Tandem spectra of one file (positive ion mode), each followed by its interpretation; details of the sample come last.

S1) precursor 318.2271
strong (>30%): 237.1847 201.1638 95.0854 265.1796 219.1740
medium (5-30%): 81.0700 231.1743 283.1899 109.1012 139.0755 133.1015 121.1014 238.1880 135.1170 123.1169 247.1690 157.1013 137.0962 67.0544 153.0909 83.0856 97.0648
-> Ion C16H32NO5+, likely [M+NH4]+ of C16H28O5; structure open. (p = 0.96). Elutes at 243 s.
Fragment ions: 283.1899 C16H27O4+ loss of H2O + NH3 | 265.1796 C16H25O3+ loss of 2 H2O + NH3 | 247.1690 C16H23O2+ loss of H9NO3 | 237.1847 C15H25O2+ loss of CH7NO3 | 219.1740 C15H23O+ loss of CH9NO4 | 201.1638 C15H21+ | 157.1013 C12H13+ | 153.0909 C9H13O2+ | 139.0755 C8H11O2+ | 137.0962 C9H13O+ | 135.1170 C10H15+ | 133.1015 C10H13+ | 123.1169 C9H15+ | 121.1014 C9H13+ | 109.1012 C8H13+ | 97.0648 C6H9O+ | 95.0854 C7H11+ | 83.0856 C6H11+ | 81.0700 C6H9+ | 67.0544 C5H7+

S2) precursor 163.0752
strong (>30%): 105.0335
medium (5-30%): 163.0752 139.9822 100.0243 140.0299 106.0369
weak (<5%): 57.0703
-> Ion formula C10H11O2+; adduct and structure open. May be an in-source fragment. (p = 0.94). Elutes at 244 s.
Fragment ions: 163.0752 C10H11O2+ precursor | 105.0335 C7H5O+ loss of C3H6O

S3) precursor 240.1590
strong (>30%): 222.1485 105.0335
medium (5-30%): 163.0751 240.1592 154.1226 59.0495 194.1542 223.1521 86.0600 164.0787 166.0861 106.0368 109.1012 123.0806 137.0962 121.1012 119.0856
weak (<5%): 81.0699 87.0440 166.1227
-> Ion formula C13H22NO3+; adduct and structure open. (p = 0.98). Elutes at 242 s.
Fragment ions: 240.1592 C13H22NO3+ precursor | 222.1485 C13H20NO2+ loss of H2O | 194.1542 C12H20NO+ loss of CH2O2 | 166.1227 C10H16NO+ loss of C3H6O2 | 166.0861 C9H12NO2+ loss of C4H10O | 163.0751 C10H11O2+ loss of C3H11NO | 154.1226 C9H16NO+ loss of C4H6O2 | 137.0962 C9H13O+ | 123.0806 C8H11O+ | 121.1012 C9H13+ | 119.0856 C9H11+ | 109.1012 C8H13+ | 105.0335 C7H5O+ | 87.0440 C4H7O2+ | 86.0600 C4H8NO+ | 81.0699 C6H9+ | 59.0495 C3H7O+

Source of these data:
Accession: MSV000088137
